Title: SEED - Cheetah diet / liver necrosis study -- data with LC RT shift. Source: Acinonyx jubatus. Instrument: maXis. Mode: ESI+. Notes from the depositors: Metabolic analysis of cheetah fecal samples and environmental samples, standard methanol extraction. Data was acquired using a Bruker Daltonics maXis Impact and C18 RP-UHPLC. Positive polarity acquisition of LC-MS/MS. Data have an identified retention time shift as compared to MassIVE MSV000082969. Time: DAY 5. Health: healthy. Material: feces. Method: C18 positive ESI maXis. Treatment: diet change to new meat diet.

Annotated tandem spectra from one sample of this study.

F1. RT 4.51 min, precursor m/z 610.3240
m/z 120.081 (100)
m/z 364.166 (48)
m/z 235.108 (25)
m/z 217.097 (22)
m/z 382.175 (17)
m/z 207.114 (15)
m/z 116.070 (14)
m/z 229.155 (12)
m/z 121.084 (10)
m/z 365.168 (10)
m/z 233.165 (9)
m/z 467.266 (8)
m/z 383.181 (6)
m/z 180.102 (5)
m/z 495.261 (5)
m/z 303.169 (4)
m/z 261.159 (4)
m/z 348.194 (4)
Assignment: Fragment formulas: 382.175 C21H24N3O4+, 364.166 C21H22N3O3+, 235.108 C12H15N2O3+, 217.097 C12H13N2O2+, 120.081 C8H10N+, 116.070 C5H10NO2+. C32H44N5O7+; most likely C32H43N5O7 as [M+H]+. No structure assigned. Class: Polypeptides. (p = 1.00).
Structure candidates for C32H43N5O7 [M+H]+, most likely first: 0.14 CC(C)CC(NC(=O)C(Cc1ccccc1)NC(=O)C(CO)NC(=O)C(N)Cc1ccccc1)C(=O)N1CCCC1C(=O)O (in silico) | 0.10 CCC(C)C(NC(=O)C(Cc1ccccc1)NC(=O)C(CO)NC(=O)C(N)Cc1ccccc1)C(=O)N1CCCC1C(=O)O (in silico) | 0.76 none of these

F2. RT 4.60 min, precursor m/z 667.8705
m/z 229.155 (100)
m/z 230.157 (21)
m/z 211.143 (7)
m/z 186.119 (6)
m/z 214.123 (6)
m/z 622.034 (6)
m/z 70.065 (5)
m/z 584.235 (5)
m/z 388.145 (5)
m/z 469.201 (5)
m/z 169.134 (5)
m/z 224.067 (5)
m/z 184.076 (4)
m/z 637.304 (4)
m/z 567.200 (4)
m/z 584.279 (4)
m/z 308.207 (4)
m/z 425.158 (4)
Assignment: Unknown.

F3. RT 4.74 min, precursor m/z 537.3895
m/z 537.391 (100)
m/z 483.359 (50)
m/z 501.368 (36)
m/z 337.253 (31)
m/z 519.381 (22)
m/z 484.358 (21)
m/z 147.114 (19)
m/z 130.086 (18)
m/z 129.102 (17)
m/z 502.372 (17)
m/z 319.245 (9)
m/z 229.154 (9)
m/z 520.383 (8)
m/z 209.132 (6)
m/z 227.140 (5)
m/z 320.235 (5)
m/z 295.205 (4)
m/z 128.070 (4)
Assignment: The precursor loses H4O2 (two waters) to 501.368. Level 2: Lys-CA | C30H52N2O6 | [M+H]+ | CC(CCC(=O)NC(CCCCN)C(=O)O)C1CCC2C3C(O)CC4CC(O)CCC4(C)C3CC(O)C12C

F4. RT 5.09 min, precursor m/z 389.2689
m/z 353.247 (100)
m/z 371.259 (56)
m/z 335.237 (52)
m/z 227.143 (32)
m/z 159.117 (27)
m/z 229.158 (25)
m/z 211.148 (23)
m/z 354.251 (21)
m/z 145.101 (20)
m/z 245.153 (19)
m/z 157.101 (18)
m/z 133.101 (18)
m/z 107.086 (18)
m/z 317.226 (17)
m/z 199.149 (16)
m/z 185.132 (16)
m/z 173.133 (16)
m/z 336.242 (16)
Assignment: Main product ions: 371.259 C24H35O3+, 353.247 C24H33O2+, 335.237 C24H31O+. Composition C24H37O4+; not identified further. (p = 1.00).
Structure candidates, most likely first: 0.22 3,12-Diketocholanic acid, CC(CCC(=O)O)C1CCC2C3CCC4CC(=O)CCC4(C)C3CC(=O)C12C as [M+H]+ | 0.20 3-Dehydrocholic acid, CC(CCC(=O)O)C1CCC2C3C(O)CC4CC(=O)CCC4(C)C3CC(O)C12C as [M+H-H2O]+ | 0.58 none of these

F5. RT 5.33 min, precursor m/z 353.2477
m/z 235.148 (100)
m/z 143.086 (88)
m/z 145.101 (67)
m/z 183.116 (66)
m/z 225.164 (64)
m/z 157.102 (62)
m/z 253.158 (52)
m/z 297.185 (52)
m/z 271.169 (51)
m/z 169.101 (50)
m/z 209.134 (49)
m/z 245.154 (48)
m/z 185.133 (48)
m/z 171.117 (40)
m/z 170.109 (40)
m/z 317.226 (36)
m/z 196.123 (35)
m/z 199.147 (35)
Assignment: Composition C24H33O2+; not identified further. (p = 1.00)

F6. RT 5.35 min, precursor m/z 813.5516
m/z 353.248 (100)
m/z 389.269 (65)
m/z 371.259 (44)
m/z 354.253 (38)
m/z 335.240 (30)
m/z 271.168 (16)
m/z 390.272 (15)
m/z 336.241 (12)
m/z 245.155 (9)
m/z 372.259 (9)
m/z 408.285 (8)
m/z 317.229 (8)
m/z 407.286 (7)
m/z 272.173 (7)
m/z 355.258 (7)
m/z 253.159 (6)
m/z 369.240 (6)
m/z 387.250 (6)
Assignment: Fragments: 389.269 C24H37O4+, 353.248 C24H33O2+. Composition C48H77O10+; not identified further. (p = 1.00)

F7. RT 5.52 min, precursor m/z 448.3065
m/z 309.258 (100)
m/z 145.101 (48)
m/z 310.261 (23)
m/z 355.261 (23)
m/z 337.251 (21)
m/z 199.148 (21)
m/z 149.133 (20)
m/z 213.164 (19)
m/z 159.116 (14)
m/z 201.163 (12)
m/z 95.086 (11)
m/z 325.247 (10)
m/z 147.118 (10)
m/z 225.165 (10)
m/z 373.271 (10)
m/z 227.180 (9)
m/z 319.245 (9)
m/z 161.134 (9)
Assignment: Assigned ions: 309.258 C23H33+, 145.101 C11H13+. Composition C26H42NO5+; not identified further. Class: Steroids and steroid derivatives. (p = 1.00)

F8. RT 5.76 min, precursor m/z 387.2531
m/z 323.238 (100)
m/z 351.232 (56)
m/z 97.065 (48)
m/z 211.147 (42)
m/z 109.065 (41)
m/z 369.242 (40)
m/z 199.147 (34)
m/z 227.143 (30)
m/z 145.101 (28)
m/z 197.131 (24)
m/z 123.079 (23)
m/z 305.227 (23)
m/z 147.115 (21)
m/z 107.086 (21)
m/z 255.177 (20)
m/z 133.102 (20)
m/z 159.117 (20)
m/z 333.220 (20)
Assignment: Main product ions: 351.232 C24H31O2+, 323.238 C23H31O+. C24H35O4+; most likely C24H34O4 as [M+H]+. No structure assigned. (p = 0.94).
Structure candidates for C24H34O4 [M+H]+, most likely first: 0.39 3,12-Dioxochol-4-en-24-oic Acid, CC(CCC(=O)O)C1CCC2C3CCC4=CC(=O)CCC4(C)C3CC(=O)C12C | 0.61 none of these

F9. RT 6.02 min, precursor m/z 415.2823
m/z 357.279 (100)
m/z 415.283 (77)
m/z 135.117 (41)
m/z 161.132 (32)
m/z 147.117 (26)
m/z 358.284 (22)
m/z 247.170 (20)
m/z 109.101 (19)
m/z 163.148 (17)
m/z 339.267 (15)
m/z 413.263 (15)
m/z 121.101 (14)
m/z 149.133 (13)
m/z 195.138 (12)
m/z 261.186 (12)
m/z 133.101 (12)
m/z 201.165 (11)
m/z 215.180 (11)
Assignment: Main product ions: 357.279 C24H37O2+, 161.132 C12H17+, 147.117 C11H15+, 135.117 C10H15+. Composition C24H40NaO4+; not identified further. Class: Steroids and steroid derivatives. May be an in-source fragment. (p = 1.00)

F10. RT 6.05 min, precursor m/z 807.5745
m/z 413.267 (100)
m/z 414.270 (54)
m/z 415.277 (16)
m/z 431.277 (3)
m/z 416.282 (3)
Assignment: Composition C48H80NaO8+; not identified further. (p = 0.96).
Structure candidates for C24H40O4 [2M+Na]+, most likely first: 0.12 ChenoDeoxyCholic acid, CC(CCC(=O)O)C1CCC2C3C(O)CC4CC(O)CCC4(C)C3CCC12C | 0.09 Hyodeoxycholic acid, CC(CCC(=O)O)C1CCC2C3CC(O)C4CC(O)CCC4(C)C3CCC12C | 0.07 CC(CCC(=O)O)C1CCC2C3CCC4CC(O)CCC4(C)C3C(O)CC12C | 0.03 Isodeoxycholic acid, CC(CCC(=O)O)C1CCC2C3C(O)CC4CCCCC4(C)C3CC(O)C12C | 0.69 none of these

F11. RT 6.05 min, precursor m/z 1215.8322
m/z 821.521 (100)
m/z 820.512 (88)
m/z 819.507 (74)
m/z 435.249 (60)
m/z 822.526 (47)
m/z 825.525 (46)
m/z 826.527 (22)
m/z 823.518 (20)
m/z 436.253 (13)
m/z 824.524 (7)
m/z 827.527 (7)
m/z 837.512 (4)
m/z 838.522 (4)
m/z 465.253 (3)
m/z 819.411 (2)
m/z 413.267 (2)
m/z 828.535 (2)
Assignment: No confident match or formula.

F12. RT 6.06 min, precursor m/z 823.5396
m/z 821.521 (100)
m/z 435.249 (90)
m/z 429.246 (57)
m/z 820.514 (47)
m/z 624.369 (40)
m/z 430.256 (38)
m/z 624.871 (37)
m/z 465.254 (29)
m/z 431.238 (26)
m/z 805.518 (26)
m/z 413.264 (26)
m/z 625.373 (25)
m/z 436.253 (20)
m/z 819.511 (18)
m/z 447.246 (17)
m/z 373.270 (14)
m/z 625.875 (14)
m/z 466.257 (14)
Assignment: No confident match or formula.

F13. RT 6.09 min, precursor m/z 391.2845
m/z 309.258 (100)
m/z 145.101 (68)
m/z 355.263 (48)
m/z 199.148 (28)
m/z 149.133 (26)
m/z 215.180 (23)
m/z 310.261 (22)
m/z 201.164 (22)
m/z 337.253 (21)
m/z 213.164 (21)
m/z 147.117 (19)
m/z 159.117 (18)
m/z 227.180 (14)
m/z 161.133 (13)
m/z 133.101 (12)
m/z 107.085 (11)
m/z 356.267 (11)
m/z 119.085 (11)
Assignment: The precursor loses H4O2 (two waters) to 355.263. 12-Ketolithocholic acid, C24H38O4, [M+H]+, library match (level 2). SMILES CC(CCC(=O)O)C1CCC2C3CCC4CC(O)CCC4(C)C3CC(=O)C12C

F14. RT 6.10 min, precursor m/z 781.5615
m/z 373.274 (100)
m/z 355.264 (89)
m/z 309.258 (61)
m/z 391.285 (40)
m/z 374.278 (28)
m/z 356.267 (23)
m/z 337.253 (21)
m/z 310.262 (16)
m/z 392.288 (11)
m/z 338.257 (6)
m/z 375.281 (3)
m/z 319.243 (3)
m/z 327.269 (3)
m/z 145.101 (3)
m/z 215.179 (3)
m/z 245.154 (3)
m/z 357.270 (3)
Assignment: Fragment formulas: 391.285 C24H39O4+, 373.274 C24H37O3+, 355.264 C24H35O2+, 337.253 C24H33O+, 309.258 C23H33+. Composition C48H77O8+; not identified further. Class: Steroids and steroid derivatives. (p = 1.00)

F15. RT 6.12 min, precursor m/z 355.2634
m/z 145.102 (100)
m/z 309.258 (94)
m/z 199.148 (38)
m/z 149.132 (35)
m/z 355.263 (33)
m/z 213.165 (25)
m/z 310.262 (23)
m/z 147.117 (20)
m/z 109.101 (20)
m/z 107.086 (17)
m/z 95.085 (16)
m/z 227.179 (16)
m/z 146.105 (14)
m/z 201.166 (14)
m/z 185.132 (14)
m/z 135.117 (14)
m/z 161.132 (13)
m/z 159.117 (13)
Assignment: Fragments: 309.258 C23H33+, 199.148 C15H19+, 149.132 C11H17+, 145.102 C11H13+. Composition C24H35O2+; not identified further. May be an in-source fragment. (p = 1.00) Possibly an in-source product of F13.

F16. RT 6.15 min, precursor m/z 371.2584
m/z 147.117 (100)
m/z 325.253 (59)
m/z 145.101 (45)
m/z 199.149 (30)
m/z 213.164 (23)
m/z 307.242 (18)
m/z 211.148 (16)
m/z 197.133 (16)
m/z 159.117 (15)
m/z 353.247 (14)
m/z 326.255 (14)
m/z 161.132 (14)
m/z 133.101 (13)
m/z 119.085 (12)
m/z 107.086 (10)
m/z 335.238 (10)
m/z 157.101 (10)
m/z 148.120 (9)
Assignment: Peaks explained: 325.253 C23H33O+, 147.117 C11H15+. Composition C24H35O3+; not identified further. (p = 1.00)

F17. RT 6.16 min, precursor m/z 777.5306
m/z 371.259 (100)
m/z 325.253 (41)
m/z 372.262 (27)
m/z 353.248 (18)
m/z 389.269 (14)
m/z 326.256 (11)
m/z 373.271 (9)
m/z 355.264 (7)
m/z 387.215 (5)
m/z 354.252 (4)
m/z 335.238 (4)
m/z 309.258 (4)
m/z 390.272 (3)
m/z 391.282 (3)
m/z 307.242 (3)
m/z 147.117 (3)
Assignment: Fragments: 371.259 C24H35O3+, 325.253 C23H33O+. Composition C48H73O8+; not identified further. (p = 0.98)

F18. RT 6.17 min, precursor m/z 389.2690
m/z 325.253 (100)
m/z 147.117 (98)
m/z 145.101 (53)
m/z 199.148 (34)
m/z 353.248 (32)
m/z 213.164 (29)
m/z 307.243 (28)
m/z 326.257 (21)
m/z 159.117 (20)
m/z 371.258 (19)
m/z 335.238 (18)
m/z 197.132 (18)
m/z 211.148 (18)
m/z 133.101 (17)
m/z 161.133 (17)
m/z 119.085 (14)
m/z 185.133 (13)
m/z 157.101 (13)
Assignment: Main product ions: 325.253 C23H33O+, 147.117 C11H15+. Composition C24H37O4+; not identified further. (p = 1.00)

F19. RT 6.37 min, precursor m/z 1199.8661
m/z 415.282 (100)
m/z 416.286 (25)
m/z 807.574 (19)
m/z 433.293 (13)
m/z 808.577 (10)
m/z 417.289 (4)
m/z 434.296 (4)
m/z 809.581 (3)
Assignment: Unassigned.

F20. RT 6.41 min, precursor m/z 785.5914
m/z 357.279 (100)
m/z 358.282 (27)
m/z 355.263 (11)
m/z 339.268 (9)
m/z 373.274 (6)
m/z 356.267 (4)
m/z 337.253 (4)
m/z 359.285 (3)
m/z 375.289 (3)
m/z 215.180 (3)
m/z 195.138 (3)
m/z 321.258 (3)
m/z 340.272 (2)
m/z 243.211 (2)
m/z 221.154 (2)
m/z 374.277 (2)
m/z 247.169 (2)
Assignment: Assigned ions: 373.274 C24H37O3+, 357.279 C24H37O2+, 355.263 C24H35O2+, 339.268 C24H35O+. Composition C48H81O8+; not identified further. (p = 1.00)

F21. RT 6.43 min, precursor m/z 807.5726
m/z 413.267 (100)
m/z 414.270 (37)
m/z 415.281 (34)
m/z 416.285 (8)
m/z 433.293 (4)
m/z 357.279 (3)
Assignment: Peaks explained: 415.281 C24H40NaO4+, 413.267 C24H38NaO4+. Composition C48H80NaO8+; not identified further. Class: Steroids and steroid derivatives. (p = 1.00).
Structure candidates for C24H40O4 [2M+Na]+, most likely first: 0.16 Deoxycholic acid, CC(CCC(=O)O)C1CCC2C3CCC4CC(O)CCC4(C)C3CC(O)C12C | 0.11 ChenoDeoxyCholic acid, CC(CCC(=O)O)C1CCC2C3C(O)CC4CC(O)CCC4(C)C3CCC12C | 0.07 Hyodeoxycholic acid, CC(CCC(=O)O)C1CCC2C3CC(O)C4CC(O)CCC4(C)C3CCC12C | 0.04 CC(CCC(=O)O)C1CCC2C3CCC4CC(O)CCC4(C)C3C(O)CC12C | 0.62 none of these

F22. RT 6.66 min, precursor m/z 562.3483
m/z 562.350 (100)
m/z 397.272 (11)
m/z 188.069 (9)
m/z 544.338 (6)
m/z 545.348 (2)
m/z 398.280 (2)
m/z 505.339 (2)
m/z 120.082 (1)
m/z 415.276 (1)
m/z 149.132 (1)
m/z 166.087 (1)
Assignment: Fragments: 544.338 C33H47NNaO4+, 398.280 C27H37NNa+, 397.272 C24H38NaO3+. Phe-DCA, CC(CCC(=O)NC(Cc1ccccc1)C(=O)O)C1CCC2C3CCC4CC(O)CCC4(C)C3CC(O)C12C or a close isomer (C33H49NO5, [M+Na]+). (p = 0.96).
Structure candidates for C33H49NO5 [M+Na]+, most likely first: 0.48 Phe-DCA, CC(CCC(=O)NC(Cc1ccccc1)C(=O)O)C1CCC2C3CCC4CC(O)CCC4(C)C3CC(O)C12C | 0.06 Phenylalanine conjugated chenodeoxycholic acid, CC(CCC(=O)NC(Cc1ccccc1)C(=O)O)C1CCC2C3C(O)CC4CC(O)CCC4(C)C3CCC12C | 0.04 CC(CCC(=O)NC(Cc1ccccc1)C(=O)O)C1CCC2C3C(O)CC4CCCCC4(C)C3CC(O)C12C (in silico) | 0.42 none of these

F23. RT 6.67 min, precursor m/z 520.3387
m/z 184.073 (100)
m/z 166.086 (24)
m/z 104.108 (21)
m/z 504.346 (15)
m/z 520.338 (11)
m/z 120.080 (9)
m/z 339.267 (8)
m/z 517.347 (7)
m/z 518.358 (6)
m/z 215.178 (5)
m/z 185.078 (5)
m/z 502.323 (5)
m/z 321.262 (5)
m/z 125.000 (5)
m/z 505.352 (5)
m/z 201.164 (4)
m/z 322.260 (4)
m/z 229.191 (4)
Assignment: Assigned ions: 339.267 C17H40O4P+, 184.073 C5H15NO4P+, 166.086 C9H12NO2+, 120.080 C8H10N+. Lipid: LPC 18:2 (C26H50NO7P, [M+H]+). Double-bond position and branching are not determined.

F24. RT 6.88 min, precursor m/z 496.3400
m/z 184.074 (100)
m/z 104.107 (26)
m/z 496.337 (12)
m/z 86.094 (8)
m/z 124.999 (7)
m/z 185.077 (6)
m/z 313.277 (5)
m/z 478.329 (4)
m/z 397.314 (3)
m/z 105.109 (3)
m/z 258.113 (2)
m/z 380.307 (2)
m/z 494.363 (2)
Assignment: Fragments are those of a lysophosphatidylcholine. Mass fits LPC 16:0, C24H50NO7P, as [M+H]+. The spectrum gives chain length, not branching or attachment site.

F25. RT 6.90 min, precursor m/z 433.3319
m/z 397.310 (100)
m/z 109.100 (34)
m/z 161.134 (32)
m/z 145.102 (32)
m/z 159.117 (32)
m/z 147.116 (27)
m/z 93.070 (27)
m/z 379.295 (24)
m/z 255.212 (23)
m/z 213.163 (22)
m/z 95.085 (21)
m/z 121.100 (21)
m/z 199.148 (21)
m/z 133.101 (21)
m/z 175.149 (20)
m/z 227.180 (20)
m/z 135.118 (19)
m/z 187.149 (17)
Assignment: Main product ions: 397.310 C27H41O2+, 109.100 C8H13+. Composition C27H45O4+; not identified further. Class: Steroids and steroid derivatives. (p = 1.00).
Structure candidates, most likely first: 0.05 3beta,4beta-dihydroxycholest-5-en-26-oate, CC(CCCC(C)C1CCC2C3CC=C4C(O)C(O)CCC4(C)C3CCC12C)C(=O)O as [M+H]+ | 0.04 trihydroxycholestanoic acid, CC(CCCC(C)C1CCC2C3C(O)CC4CC(O)CCC4(C)C3CC(O)C12C)C(=O)O as [M+H-H2O]+ | 0.03 CC(CCCC(C)C1CC(O)C2C3C(O)CC4CC(O)CCC4(C)C3CCC12C)C(=O)O as [M+H-H2O]+ | 0.03 CC(CCCC(C)C1C(O)CC2C3C(O)CC4CC(O)CCC4(C)C3CCC21C)C(=O)O as [M+H-H2O]+ | 0.85 none of these

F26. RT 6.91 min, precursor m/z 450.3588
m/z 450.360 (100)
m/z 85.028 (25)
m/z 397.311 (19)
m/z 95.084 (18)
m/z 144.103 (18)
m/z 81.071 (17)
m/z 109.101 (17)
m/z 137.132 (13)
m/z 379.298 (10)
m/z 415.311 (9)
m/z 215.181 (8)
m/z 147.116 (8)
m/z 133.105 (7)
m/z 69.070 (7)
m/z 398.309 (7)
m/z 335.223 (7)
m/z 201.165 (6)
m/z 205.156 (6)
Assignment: Composition C27H48NO4+; not identified further. (p = 1.00)

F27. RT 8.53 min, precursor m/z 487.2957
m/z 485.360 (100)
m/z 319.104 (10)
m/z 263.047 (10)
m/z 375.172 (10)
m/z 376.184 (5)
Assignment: Not annotated.

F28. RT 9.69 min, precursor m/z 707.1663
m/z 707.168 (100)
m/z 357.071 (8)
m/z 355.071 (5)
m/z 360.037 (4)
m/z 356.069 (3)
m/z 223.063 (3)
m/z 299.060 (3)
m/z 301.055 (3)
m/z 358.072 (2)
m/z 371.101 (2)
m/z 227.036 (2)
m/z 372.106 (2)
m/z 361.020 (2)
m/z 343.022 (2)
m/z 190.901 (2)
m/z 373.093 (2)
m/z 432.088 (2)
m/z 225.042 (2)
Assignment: Unassigned.

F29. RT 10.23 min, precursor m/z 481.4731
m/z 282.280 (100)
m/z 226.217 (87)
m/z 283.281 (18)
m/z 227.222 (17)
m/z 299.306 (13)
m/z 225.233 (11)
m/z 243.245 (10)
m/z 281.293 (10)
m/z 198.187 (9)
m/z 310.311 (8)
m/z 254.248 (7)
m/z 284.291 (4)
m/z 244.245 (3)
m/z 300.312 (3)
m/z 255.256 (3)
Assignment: Peaks explained: 299.306 C18H39N2O+, 282.280 C18H36NO+, 226.217 C14H28NO+. C30H61N2O2+; most likely C30H60N2O2 as [M+H]+. No structure assigned. (p = 0.97).
Structure candidates for C30H60N2O2 [M+H]+, most likely first: 0.18 CCCCCCCCCCCCCCCC(=O)NCCNC(=O)CCCCCCCCCCC (in silico) | 0.82 none of these

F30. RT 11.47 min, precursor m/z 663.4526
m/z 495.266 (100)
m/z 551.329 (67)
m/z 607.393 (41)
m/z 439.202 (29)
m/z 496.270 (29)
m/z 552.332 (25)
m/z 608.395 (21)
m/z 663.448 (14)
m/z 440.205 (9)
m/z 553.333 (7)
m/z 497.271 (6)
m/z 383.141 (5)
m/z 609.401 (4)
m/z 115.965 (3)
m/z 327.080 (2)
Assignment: Losses: C4H8 (butene) to 607.393. Tris(2,4-di-tert-butylphenyl)phosphate, C42H63O4P, [M+H]+, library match (level 2). SMILES CC(C)(C)c1ccc(OP(=O)(Oc2ccc(C(C)(C)C)cc2C(C)(C)C)Oc2ccc(C(C)(C)C)cc2C(C)(C)C)c(C(C)(C)C)c1

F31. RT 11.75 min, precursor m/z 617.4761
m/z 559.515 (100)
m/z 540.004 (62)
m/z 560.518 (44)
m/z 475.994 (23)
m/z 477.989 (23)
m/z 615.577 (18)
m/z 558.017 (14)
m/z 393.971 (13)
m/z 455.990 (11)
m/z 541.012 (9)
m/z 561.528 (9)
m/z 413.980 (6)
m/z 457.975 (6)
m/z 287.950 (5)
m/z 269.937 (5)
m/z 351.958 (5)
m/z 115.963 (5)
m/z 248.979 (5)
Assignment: No confident match or formula.

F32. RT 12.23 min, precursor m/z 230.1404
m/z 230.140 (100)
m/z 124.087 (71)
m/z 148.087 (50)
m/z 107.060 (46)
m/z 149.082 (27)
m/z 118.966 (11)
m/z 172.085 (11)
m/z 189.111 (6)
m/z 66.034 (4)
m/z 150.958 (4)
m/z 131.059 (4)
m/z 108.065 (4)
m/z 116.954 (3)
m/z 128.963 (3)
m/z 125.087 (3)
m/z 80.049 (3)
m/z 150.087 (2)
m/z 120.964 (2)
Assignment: Fragments: 149.082 C7H9N4+, 148.087 C8H10N3+, 124.087 C6H10N3+, 107.060 C6H7N2+, 66.034 C4H4N+. Composition C12H16N5+; not identified further. Class: Diazines. (p = 1.00)
